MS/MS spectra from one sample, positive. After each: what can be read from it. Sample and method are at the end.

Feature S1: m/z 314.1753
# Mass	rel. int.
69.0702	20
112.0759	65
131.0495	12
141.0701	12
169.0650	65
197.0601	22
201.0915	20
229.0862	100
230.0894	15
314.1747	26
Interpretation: Composition C19H24NO3+; not identified further. Confidence 1.00. It comes off at 4.4 min.
Assigned peaks: 69.0702: C5H9+; 112.0759: C6H10NO+; 131.0495: C9H7O+; 141.0701: C11H9+; 169.0650: C12H9O+; 197.0601: C13H9O2+; 201.0915: C13H13O2+; 229.0862: C14H13O3+; 314.1747: C19H24NO3+ (precursor)

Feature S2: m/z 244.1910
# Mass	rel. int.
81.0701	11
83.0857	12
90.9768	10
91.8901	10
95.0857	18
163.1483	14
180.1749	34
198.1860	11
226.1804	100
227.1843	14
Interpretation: Ion C13H26NO3+, likely [M+H]+ of C13H25NO3; structure open. Confidence 0.93. It comes off at 4.1 min.
Assigned peaks: 81.0701: C6H9+; 83.0857: C6H11+; 95.0857: C7H11+; 163.1483: C12H19+; 180.1749: C12H22N+; 198.1860: C12H24NO+; 226.1804: C13H24NO2+

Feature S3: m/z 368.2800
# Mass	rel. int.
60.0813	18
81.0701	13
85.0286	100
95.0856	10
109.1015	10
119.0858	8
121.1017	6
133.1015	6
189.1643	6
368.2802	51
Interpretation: CAR 14:2, C21H37NO4, [M+H]+; acylcarnitine by its class-specific fragments. Double-bond position and branching are not determined. It comes off at 4.4 min.
Assigned peaks: 60.0813: C3H10N+; 81.0701: C6H9+; 85.0286: C4H5O2+; 95.0856: C7H11+; 109.1015: C8H13+; 119.0858: C9H11+; 121.1017: C9H13+; 133.1015: C10H13+; 189.1643: C14H21+; 368.2802: C21H38NO4+ (precursor)

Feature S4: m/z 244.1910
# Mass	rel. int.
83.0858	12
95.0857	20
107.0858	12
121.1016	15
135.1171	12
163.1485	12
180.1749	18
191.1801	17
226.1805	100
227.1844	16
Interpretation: Ion C13H26NO3+, likely [M+H]+ of C13H25NO3; structure open. Class: Fatty Acyls. Confidence 0.93. It comes off at 4.8 min.
Ranked candidates for C13H25NO3 [M+H]+: 13-amino-13-oxotridecanoic acid, NC(=O)CCCCCCCCCCCC(=O)O (in silico), p=0.21; not listed, p=0.79
Assigned peaks: 83.0858: C6H11+; 95.0857: C7H11+; 107.0858: C8H11+; 121.1016: C9H13+; 135.1171: C10H15+; 163.1485: C12H19+; 180.1749: C12H22N+; 226.1805: C13H24NO2+

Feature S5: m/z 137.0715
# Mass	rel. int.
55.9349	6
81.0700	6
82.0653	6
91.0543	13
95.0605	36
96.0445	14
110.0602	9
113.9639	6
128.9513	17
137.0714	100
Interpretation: Composition C7H9N2O+; not identified further. Confidence 0.91. It comes off at 1.5 min.
Assigned peaks: 81.0700: C6H9+; 82.0653: C5H8N+; 95.0605: C5H7N2+; 96.0445: C5H6NO+; 110.0602: C6H8NO+; 137.0714: C7H9N2O+ (precursor)

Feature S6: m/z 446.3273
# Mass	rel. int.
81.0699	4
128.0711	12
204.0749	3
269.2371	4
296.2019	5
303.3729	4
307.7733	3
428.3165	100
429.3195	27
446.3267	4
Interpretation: Composition C27H44NO4+; not identified further. Class: Steroids and steroid derivatives. Confidence 1.00. It comes off at 3.2 min.
Assigned peaks: 128.0711: C6H10NO2+; 428.3165: C27H42NO3+; 446.3267: C27H44NO4+ (precursor)

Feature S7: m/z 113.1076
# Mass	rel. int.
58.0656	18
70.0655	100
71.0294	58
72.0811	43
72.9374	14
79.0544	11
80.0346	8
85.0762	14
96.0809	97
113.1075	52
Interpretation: Composition C6H13N2+; not identified further. Confidence 1.00. It comes off at 4.3 min.
Assigned peaks: 58.0656: C3H8N+; 70.0655: C4H8N+; 72.0811: C4H10N+; 85.0762: C4H9N2+; 96.0809: C6H10N+; 113.1075: C6H13N2+ (precursor)

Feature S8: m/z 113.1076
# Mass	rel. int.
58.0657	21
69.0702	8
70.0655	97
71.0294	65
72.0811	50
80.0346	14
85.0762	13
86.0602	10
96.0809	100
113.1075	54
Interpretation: Composition C6H13N2+; not identified further. Confidence 1.00. It comes off at 4.5 min.
Assigned peaks: 58.0657: C3H8N+; 69.0702: C5H9+; 70.0655: C4H8N+; 72.0811: C4H10N+; 85.0762: C4H9N2+; 96.0809: C6H10N+; 113.1075: C6H13N2+ (precursor)

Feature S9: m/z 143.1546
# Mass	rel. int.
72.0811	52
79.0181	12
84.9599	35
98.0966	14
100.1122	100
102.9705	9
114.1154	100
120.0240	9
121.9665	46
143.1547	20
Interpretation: Composition C8H19N2+; not identified further. Confidence 0.90. It comes off at 4.6 min.
Assigned peaks: 72.0811: C4H10N+; 98.0966: C6H12N+; 100.1122: C6H14N+; 143.1547: C8H19N2+ (precursor)

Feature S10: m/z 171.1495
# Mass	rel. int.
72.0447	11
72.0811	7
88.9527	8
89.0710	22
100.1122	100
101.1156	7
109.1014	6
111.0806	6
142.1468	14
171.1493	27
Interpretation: Ion C9H19N2O+, likely [M+H]+ of C9H18N2O; structure open. Confidence 0.92. It comes off at 5.7 min.
Ranked candidates for C9H18N2O [M+H]+: 3-amino-N-cyclohexylpropanamide, NCCC(=O)NC1CCCCC1, p=0.04; 1-Cyclohexyl-3-ethylurea, CCNC(=O)NC1CCCCC1, p=0.04; 2-amino-N-cyclohexylpropanamide, CC(N)C(=O)NC1CCCCC1, p=0.03; not listed, p=0.89
Assigned peaks: 72.0447: C3H6NO+; 72.0811: C4H10N+; 89.0710: C3H9N2O+; 100.1122: C6H14N+; 109.1014: C8H13+; 111.0806: C7H11O+; 171.1493: C9H19N2O+ (precursor)

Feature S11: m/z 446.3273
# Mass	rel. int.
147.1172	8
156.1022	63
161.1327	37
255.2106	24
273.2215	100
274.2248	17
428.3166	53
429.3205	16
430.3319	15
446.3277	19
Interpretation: Composition C27H44NO4+; not identified further. Confidence 1.00. It comes off at 3.7 min.
Assigned peaks: 147.1172: C11H15+; 156.1022: C8H14NO2+; 161.1327: C12H17+; 255.2106: C19H27+; 273.2215: C19H29O+; 428.3166: C27H42NO3+; 446.3277: C27H44NO4+ (precursor)

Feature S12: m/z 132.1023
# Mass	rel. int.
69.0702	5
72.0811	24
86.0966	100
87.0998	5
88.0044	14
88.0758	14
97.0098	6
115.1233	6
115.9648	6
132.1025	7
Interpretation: Ion C6H14NO2+, likely [M+H]+ of C6H13NO2; structure open. Confidence 0.95. It comes off at 4.6 min.
Ranked candidates for C6H13NO2 [M+H]+: Leucine, CC(C)CC(N)C(=O)O, p=0.13; Isoleucine, CCC(C)C(N)C(=O)O, p=0.06; Norleucine, CCCCC(N)C(=O)O, p=0.04; not listed, p=0.77
Assigned peaks: 69.0702: C5H9+; 72.0811: C4H10N+; 86.0966: C5H12N+; 88.0758: C4H10NO+; 132.1025: C6H14NO2+ (precursor)

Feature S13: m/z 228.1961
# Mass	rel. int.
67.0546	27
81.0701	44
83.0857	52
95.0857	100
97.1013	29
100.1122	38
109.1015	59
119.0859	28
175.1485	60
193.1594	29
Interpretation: Composition C13H26NO2+; not identified further. Class: Fatty Acyls. Confidence 1.00. It comes off at 4.1 min.
Assigned peaks: 67.0546: C5H7+; 81.0701: C6H9+; 83.0857: C6H11+; 95.0857: C7H11+; 97.1013: C7H13+; 100.1122: C6H14N+; 109.1015: C8H13+; 119.0859: C9H11+; 175.1485: C13H19+; 193.1594: C13H21O+

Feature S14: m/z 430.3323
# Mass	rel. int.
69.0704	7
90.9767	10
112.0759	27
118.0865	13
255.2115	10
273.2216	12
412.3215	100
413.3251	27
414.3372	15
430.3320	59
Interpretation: Composition C27H44NO3+; not identified further. Possibly formed in the source. Confidence 1.00. It comes off at 3.5 min.
Assigned peaks: 69.0704: C5H9+; 112.0759: C6H10NO+; 118.0865: C5H12NO2+; 255.2115: C19H27+; 273.2216: C19H29O+; 412.3215: C27H42NO2+; 430.3320: C27H44NO3+ (precursor)

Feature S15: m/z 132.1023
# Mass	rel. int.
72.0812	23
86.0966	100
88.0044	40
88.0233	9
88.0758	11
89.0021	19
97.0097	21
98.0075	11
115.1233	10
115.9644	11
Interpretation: Ion C6H14NO2+, likely [M+H]+ of C6H13NO2; structure open. Confidence 0.94. It comes off at 5.3 min.
Ranked candidates for C6H13NO2 [M+H]+: Leucine, CC(C)CC(N)C(=O)O, p=0.13; Isoleucine, CCC(C)C(N)C(=O)O, p=0.06; Norleucine, CCCCC(N)C(=O)O, p=0.04; not listed, p=0.77
Assigned peaks: 72.0812: C4H10N+; 86.0966: C5H12N+; 88.0758: C4H10NO+

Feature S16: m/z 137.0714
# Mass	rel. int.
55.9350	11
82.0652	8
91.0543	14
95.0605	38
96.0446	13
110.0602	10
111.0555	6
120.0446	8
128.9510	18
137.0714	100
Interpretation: Composition C7H9N2O+; not identified further. Confidence 0.91. It comes off at 1.9 min.
Assigned peaks: 82.0652: C5H8N+; 95.0605: C5H7N2+; 96.0446: C5H6NO+; 110.0602: C6H8NO+; 111.0555: C5H7N2O+; 120.0446: C7H6NO+; 137.0714: C7H9N2O+ (precursor)

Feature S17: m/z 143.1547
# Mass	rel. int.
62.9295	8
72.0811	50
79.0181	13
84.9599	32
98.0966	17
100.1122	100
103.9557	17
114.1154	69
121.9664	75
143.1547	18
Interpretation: Composition C8H19N2+; not identified further. Confidence 0.90. It comes off at 5.1 min.
Assigned peaks: 72.0811: C4H10N+; 98.0966: C6H12N+; 100.1122: C6H14N+; 143.1547: C8H19N2+ (precursor)

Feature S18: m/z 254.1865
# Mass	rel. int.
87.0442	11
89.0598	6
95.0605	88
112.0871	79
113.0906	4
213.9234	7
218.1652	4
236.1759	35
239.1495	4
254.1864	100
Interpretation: Ion C13H24N3O2+, likely [M+H]+ of C13H23N3O2; structure open. Confidence 0.98. It comes off at 1.3 min.
Assigned peaks: 87.0442: C4H7O2+; 95.0605: C5H7N2+; 112.0871: C5H10N3+; 218.1652: C13H20N3+; 236.1759: C13H22N3O+; 254.1864: C13H24N3O2+ (precursor)

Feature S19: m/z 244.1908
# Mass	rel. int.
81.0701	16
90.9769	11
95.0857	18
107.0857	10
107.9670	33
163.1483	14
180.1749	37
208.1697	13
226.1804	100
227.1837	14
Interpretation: Ion C13H26NO3+, likely [M+H]+ of C13H25NO3; structure open. Confidence 0.95. It comes off at 5.0 min.
Ranked candidates for C13H25NO3 [M+H]+: 13-amino-13-oxotridecanoic acid, NC(=O)CCCCCCCCCCCC(=O)O (in silico), p=0.13; N-Undecanoylglycine, CCCCCCCCCCC(=O)NCC(=O)O, p=0.05; not listed, p=0.82
Assigned peaks: 81.0701: C6H9+; 95.0857: C7H11+; 107.0857: C8H11+; 163.1483: C12H19+; 180.1749: C12H22N+; 208.1697: C13H22NO+; 226.1804: C13H24NO2+

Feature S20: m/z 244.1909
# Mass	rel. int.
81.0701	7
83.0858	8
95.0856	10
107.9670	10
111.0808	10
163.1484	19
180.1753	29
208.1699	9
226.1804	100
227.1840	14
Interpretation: Ion C13H26NO3+, likely [M+H]+ of C13H25NO3; structure open. Class: Fatty Acyls. Confidence 0.94. It comes off at 4.6 min.
Ranked candidates for C13H25NO3 [M+H]+: 13-amino-13-oxotridecanoic acid, NC(=O)CCCCCCCCCCCC(=O)O (in silico), p=0.21; not listed, p=0.79
Assigned peaks: 81.0701: C6H9+; 83.0858: C6H11+; 95.0856: C7H11+; 111.0808: C7H11O+; 163.1484: C12H19+; 180.1753: C12H22N+; 208.1699: C13H22NO+; 226.1804: C13H24NO2+

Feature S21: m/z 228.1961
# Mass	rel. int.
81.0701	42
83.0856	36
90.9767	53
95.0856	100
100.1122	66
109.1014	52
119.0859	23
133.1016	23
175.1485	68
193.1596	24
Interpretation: Composition C13H26NO2+; not identified further. Confidence 1.00. It comes off at 5.3 min.
Assigned peaks: 81.0701: C6H9+; 83.0856: C6H11+; 95.0856: C7H11+; 100.1122: C6H14N+; 109.1014: C8H13+; 119.0859: C9H11+; 133.1016: C10H13+; 175.1485: C13H19+; 193.1596: C13H21O+

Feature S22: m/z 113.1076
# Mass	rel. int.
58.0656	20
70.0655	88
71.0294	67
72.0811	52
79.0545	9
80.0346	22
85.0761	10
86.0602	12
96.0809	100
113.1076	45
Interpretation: Composition C6H13N2+; not identified further. Confidence 1.00. It comes off at 4.7 min.
Assigned peaks: 58.0656: C3H8N+; 70.0655: C4H8N+; 72.0811: C4H10N+; 85.0761: C4H9N2+; 96.0809: C6H10N+; 113.1076: C6H13N2+ (precursor)

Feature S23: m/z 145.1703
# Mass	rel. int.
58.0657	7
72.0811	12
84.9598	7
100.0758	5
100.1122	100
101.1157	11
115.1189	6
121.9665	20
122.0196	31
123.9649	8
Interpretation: Ion C8H21N2+, likely [M+H]+ of C8H20N2; structure open. Confidence 0.91. It comes off at 2.6 min.
Ranked candidates for C8H20N2 [M+H]+: N,N'-diethylbutane-1,4-diamine, CCNCCCCNCC, p=0.32; not listed, p=0.68
Assigned peaks: 58.0657: C3H8N+; 72.0811: C4H10N+; 100.1122: C6H14N+

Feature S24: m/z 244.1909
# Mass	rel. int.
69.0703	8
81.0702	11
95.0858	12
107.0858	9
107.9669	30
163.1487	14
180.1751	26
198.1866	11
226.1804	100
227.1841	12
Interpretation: Ion C13H26NO3+, likely [M+H]+ of C13H25NO3; structure open. Confidence 0.96. It comes off at 5.2 min.
Ranked candidates for C13H25NO3 [M+H]+: 13-amino-13-oxotridecanoic acid, NC(=O)CCCCCCCCCCCC(=O)O (in silico), p=0.13; N-Undecanoylglycine, CCCCCCCCCCC(=O)NCC(=O)O, p=0.05; not listed, p=0.82
Assigned peaks: 69.0703: C5H9+; 81.0702: C6H9+; 95.0858: C7H11+; 107.0858: C8H11+; 163.1487: C12H19+; 180.1751: C12H22N+; 198.1866: C12H24NO+; 226.1804: C13H24NO2+

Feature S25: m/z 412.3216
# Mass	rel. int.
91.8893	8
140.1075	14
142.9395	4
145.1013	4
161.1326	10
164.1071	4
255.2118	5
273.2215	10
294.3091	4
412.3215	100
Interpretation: Composition C27H42NO2+; not identified further. Confidence 0.95. It comes off at 3.9 min.
Assigned peaks: 140.1075: C8H14NO+; 145.1013: C11H13+; 161.1326: C12H17+; 164.1071: C10H14NO+; 255.2118: C19H27+; 273.2215: C19H29O+; 412.3215: C27H42NO2+ (precursor)

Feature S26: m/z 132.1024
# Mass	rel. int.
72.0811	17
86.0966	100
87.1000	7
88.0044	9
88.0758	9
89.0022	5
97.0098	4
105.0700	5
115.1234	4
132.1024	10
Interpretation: Ion C6H14NO2+, likely [M+H]+ of C6H13NO2; structure open. Confidence 0.99. It comes off at 4.1 min.
Ranked candidates for C6H13NO2 [M+H]+: Leucine, CC(C)CC(N)C(=O)O, p=0.34; Isoleucine, CCC(C)C(N)C(=O)O, p=0.05; not listed, p=0.61
Assigned peaks: 72.0811: C4H10N+; 86.0966: C5H12N+; 88.0758: C4H10NO+; 132.1024: C6H14NO2+ (precursor)

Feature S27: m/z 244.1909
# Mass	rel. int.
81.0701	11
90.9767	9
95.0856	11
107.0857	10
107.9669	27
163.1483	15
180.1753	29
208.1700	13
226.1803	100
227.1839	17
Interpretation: Ion C13H26NO3+, likely [M+H]+ of C13H25NO3; structure open. Confidence 0.95. It comes off at 5.5 min.
Ranked candidates for C13H25NO3 [M+H]+: 13-amino-13-oxotridecanoic acid, NC(=O)CCCCCCCCCCCC(=O)O (in silico), p=0.13; N-Undecanoylglycine, CCCCCCCCCCC(=O)NCC(=O)O, p=0.05; not listed, p=0.82
Assigned peaks: 81.0701: C6H9+; 95.0856: C7H11+; 107.0857: C8H11+; 163.1483: C12H19+; 180.1753: C12H22N+; 208.1700: C13H22NO+; 226.1803: C13H24NO2+

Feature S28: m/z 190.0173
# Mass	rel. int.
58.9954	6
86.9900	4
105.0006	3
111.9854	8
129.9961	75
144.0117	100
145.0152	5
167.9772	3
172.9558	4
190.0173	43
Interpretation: Ion C6H8NO4S+, likely [M+H]+ of C6H7NO4S; structure open. Confidence 0.93. It comes off at 1.4 min.
Ranked candidates for C6H7NO4S [M+H]+: COC(=O)C1=NC(C(=O)O)CS1 (in silico), p=0.13; Lanthionine ketimine, O=C(O)C1=NC(C(=O)O)CSC1, p=0.10; O=C(O)CC1N=C(C(=O)O)CS1, p=0.09; not listed, p=0.68
Assigned peaks: 58.9954: C2H3S+; 111.9854: C4H2NOS+; 129.9961: C4H4NO2S+; 144.0117: C5H6NO2S+; 190.0173: C6H8NO4S+ (precursor)

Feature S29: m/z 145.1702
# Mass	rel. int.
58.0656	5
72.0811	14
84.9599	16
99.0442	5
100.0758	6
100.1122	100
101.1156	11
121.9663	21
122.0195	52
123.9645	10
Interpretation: Ion C8H21N2+, likely [M+H]+ of C8H20N2; structure open. Confidence 0.93. It comes off at 2.2 min.
Assigned peaks: 58.0656: C3H8N+; 72.0811: C4H10N+; 100.1122: C6H14N+

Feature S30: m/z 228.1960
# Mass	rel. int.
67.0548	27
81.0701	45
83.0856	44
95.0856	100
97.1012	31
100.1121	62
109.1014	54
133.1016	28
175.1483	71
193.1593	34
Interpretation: Composition C13H26NO2+; not identified further. Confidence 1.00. It comes off at 4.4 min.
Assigned peaks: 67.0548: C5H7+; 81.0701: C6H9+; 83.0856: C6H11+; 95.0856: C7H11+; 97.1012: C7H13+; 100.1121: C6H14N+; 109.1014: C8H13+; 133.1016: C10H13+; 175.1483: C13H19+; 193.1593: C13H21O+

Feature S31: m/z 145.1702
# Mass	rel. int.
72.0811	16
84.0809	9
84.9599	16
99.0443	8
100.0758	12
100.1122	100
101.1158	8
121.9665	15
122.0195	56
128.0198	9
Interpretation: Ion C8H21N2+, likely [M+H]+ of C8H20N2; structure open. Confidence 0.92. It comes off at 1.5 min.
Assigned peaks: 72.0811: C4H10N+; 100.1122: C6H14N+

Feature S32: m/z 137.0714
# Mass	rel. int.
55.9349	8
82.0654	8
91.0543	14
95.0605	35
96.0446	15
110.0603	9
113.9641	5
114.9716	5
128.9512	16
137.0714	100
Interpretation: Composition C7H9N2O+; not identified further. Confidence 0.91. It comes off at 1.7 min.
Assigned peaks: 82.0654: C5H8N+; 95.0605: C5H7N2+; 96.0446: C5H6NO+; 110.0603: C6H8NO+; 137.0714: C7H9N2O+ (precursor)

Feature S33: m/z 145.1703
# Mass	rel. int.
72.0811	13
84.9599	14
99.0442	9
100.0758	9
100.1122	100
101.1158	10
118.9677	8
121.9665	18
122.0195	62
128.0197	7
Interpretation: Ion C8H21N2+, likely [M+H]+ of C8H20N2; structure open. Confidence 0.92. It comes off at 1.8 min.
Assigned peaks: 72.0811: C4H10N+; 100.1122: C6H14N+

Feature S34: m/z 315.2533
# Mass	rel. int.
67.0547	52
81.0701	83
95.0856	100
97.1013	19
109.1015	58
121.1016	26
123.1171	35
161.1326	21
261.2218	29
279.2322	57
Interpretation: Ion C18H35O4+, likely [M+H]+ of C18H34O4; structure open. Confidence 0.79. It comes off at 4.6 min.
Ranked candidates for C18H34O4 [M+H]+: 18-hydroxy-(9,10)-epoxy-octadecanoate, O=C(O)CCCCCCCC1OC1CCCCCCCCO, p=0.10; not listed, p=0.90
Assigned peaks: 67.0547: C5H7+; 81.0701: C6H9+; 95.0856: C7H11+; 97.1013: C7H13+; 109.1015: C8H13+; 121.1016: C9H13+; 123.1171: C9H15+; 161.1326: C12H17+; 261.2218: C18H29O+; 279.2322: C18H31O2+

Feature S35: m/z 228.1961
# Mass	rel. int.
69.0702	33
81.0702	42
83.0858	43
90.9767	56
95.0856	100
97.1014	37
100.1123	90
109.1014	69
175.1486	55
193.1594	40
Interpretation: Composition C13H26NO2+; not identified further. Confidence 1.00. It comes off at 5.2 min.
Assigned peaks: 69.0702: C5H9+; 81.0702: C6H9+; 83.0858: C6H11+; 95.0856: C7H11+; 97.1014: C7H13+; 109.1014: C8H13+; 175.1486: C13H19+; 193.1594: C13H21O+

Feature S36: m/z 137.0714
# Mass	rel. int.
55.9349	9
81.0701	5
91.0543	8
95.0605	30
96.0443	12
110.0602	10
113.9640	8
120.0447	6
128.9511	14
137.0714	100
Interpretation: Composition C7H9N2O+; not identified further. Confidence 0.91. It comes off at 2.1 min.
Assigned peaks: 81.0701: C6H9+; 95.0605: C5H7N2+; 96.0443: C5H6NO+; 110.0602: C6H8NO+; 120.0447: C7H6NO+; 137.0714: C7H9N2O+ (precursor)

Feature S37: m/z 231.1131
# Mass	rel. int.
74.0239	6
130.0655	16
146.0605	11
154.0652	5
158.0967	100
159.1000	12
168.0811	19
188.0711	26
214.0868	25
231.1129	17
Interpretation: Level 2: Tetrahydroharman-3-carboxylic acid | C13H14N2O2 | [M+H]+ | CC1NC(C(=O)O)Cc2c1[nH]c1ccccc21. It comes off at 2.3 min.
Assigned peaks: 74.0239: C2H4NO2+; 130.0655: C9H8N+ indolylmethyl (quinolinium); 146.0605: C9H8NO+; 154.0652: C11H8N+; 158.0967: C11H12N+; 168.0811: C12H10N+; 188.0711: C11H10NO2+; 214.0868: C13H12NO2+; 231.1129: C13H15N2O2+ (precursor)

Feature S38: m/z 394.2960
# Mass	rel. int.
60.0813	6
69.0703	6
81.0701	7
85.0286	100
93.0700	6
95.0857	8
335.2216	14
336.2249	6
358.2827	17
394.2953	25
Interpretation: acylcarnitine; CAR 16:3; C23H39NO4; [M+H]+. The chain is known only by its carbons and double bonds. It comes off at 4.9 min.
Assigned peaks: 60.0813: C3H10N+; 69.0703: C5H9+; 81.0701: C6H9+; 85.0286: C4H5O2+; 93.0700: C7H9+; 95.0857: C7H11+; 335.2216: C20H31O4+; 394.2953: C23H40NO4+ (precursor)

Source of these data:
Species: Homo sapiens
Acquired on: Q Exactive
Preparation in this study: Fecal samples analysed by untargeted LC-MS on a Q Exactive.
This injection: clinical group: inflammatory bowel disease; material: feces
Data set: IBD Stool Samples Metabolomics
